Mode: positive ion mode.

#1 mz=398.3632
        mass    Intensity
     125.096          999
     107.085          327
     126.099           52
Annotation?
Composition C24H48NO3+; not identified further. RT = 927 s

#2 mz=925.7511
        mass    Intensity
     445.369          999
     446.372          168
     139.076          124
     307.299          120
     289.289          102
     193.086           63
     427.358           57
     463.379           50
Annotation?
Composition C58H101O8+; not identified further. RT = 940 s

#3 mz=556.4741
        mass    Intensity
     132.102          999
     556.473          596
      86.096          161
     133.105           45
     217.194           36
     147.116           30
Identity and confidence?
Fragments: 132.102 C6H14NO2+, 86.096 C5H12N+. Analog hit: FA 24:1 amide of leucine | [M+H]+ | delta +76.0313 | +C6H4. Ion C36H62NO3+, neutral C36H61NO3. Treat the relationship as a lead only. RT = 936 s

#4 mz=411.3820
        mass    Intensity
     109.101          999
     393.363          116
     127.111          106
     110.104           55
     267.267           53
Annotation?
Composition C26H51O3+; not identified further. Likely class: Fatty Acyls. RT = 859 s

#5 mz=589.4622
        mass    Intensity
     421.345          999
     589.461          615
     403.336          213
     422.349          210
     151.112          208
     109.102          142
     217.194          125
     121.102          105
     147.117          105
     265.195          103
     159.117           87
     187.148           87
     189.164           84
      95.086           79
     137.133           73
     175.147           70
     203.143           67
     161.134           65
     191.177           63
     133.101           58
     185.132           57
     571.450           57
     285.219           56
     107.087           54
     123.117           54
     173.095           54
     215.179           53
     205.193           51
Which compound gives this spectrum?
Composition C40H61O3+; not identified further. RT = 948 s

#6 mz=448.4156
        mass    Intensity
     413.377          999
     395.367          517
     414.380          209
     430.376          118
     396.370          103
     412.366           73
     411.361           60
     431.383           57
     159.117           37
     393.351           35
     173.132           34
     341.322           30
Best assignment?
Ion C29H54NO2+, likely [M+NH4]+ of C29H50O2; structure open. Likely class: Steroids and steroid derivatives. RT = 918 s

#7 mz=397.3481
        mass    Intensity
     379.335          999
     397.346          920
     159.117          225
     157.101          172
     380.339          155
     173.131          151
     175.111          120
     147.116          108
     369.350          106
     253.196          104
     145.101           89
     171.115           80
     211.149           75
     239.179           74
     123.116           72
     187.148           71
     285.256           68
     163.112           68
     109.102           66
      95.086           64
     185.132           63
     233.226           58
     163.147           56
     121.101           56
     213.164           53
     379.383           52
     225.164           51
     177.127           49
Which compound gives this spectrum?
Composition C28H45O+; not identified further. RT = 858 s

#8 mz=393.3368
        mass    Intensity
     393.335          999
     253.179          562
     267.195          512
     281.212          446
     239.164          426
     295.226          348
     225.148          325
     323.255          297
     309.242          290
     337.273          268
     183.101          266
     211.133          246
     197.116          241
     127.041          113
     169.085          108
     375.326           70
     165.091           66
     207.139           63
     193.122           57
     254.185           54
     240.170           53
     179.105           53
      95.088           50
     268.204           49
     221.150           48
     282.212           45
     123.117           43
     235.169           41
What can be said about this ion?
Main product ions: 267.195 C16H27O3+, 253.179 C15H25O3+. Composition C25H45O3+; not identified further. RT = 926 s

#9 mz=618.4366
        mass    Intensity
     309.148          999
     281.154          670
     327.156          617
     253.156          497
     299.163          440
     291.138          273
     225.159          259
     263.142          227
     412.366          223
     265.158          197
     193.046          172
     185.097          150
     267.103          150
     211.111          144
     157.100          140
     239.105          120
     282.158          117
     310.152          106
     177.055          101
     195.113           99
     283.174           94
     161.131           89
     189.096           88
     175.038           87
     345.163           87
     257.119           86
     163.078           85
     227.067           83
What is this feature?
Ion C36H60NO7+, likely [M+NH4]+ of C36H56O7; structure open. RT = 895 s

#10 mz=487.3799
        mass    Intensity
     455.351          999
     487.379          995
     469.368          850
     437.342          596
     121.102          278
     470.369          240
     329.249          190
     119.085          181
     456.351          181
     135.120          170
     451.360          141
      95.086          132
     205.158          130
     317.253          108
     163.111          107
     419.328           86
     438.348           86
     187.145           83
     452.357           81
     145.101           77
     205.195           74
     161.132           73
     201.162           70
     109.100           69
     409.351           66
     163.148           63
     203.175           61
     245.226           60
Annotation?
Composition C31H51O4+; not identified further. RT = 888 s

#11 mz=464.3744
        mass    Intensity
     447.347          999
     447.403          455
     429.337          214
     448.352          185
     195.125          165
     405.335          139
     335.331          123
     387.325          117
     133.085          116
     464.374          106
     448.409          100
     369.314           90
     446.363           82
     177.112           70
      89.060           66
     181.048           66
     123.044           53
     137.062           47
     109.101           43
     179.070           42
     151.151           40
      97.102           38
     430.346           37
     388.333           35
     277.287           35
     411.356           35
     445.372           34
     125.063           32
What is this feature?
Main product ions: 447.347 C28H47O4+, 429.337 C28H45O3+, 405.335 C26H45O3+, 335.331 C23H43O+. Composition C28H50NO4+; not identified further. RT = 884 s

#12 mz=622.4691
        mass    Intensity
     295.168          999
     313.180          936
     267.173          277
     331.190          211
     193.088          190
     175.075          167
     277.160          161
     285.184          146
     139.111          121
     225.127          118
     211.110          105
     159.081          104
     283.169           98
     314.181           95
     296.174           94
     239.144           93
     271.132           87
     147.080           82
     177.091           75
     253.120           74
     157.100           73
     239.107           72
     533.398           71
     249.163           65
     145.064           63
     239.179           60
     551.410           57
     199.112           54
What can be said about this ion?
Fragment formulas: 313.180 C20H25O3+, 295.168 C20H23O2+. Ion C36H64NO7+, likely [M+NH4]+ of C36H60O7; structure open. Likely class: Prenol lipids. RT = 854 s

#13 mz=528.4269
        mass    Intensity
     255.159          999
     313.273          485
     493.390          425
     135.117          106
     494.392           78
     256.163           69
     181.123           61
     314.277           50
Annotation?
Composition C30H58NO6+; not identified further. Likely class: Glycerolipids. RT = 867 s

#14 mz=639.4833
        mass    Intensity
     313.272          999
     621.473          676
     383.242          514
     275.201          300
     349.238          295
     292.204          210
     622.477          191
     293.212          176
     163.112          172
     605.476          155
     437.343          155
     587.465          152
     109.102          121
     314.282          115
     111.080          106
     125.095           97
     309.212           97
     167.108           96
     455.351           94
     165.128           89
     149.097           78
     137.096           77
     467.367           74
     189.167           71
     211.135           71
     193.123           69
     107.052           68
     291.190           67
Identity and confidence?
Best ion formula, uncertain: C37H67O8+. RT = 917 s

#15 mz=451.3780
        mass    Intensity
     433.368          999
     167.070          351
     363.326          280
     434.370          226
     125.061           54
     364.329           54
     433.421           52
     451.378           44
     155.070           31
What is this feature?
Main product ions: 433.368 C28H49O3+, 167.070 C9H11O3+. Ion C28H51O4+, likely [M+H]+ of C28H50O4; structure open. RT = 886 s

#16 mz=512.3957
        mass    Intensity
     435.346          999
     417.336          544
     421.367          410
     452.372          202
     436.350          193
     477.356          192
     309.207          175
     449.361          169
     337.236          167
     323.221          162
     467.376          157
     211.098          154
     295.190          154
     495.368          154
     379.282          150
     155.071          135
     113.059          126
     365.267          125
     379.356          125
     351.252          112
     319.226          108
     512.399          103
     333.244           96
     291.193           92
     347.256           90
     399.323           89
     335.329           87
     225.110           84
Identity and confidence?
Best ion formula, uncertain: C29H54NO6+. RT = 859 s

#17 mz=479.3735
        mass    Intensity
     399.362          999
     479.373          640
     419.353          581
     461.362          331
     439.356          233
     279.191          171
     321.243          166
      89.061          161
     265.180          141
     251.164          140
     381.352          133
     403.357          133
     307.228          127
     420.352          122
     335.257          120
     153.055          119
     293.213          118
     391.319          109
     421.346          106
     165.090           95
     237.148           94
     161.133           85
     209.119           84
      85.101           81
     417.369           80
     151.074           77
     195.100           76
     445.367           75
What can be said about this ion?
Best ion formula, uncertain: C29H51O5+. RT = 882 s

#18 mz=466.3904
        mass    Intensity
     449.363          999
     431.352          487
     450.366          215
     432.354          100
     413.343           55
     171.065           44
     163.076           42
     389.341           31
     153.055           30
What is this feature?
Best ion formula, uncertain: C28H52NO4+. Another ion of the same compound would help confirm this. RT = 935 s

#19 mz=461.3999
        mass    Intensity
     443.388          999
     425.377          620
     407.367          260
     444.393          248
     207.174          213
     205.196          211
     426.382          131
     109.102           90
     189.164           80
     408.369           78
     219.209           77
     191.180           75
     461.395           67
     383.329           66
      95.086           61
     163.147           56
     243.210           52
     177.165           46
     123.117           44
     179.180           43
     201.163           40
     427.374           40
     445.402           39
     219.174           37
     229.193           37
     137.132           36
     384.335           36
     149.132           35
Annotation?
Ion C30H53O3+, likely [M+H]+ of C30H52O3; structure open. RT = 873 s

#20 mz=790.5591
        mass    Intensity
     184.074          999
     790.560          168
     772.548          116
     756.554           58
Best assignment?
Ion C42H81NO10P+, likely [M+H]+ of C42H80NO10P; structure open. Likely class: Glycerophospholipids. RT = 866 s

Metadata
Source given for the study: eudicotyledons
Mass spectrometer: Maxis II q-TOF
Preparation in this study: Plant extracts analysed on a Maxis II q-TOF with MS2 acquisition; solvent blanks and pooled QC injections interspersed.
Project: Various plant parts
Repository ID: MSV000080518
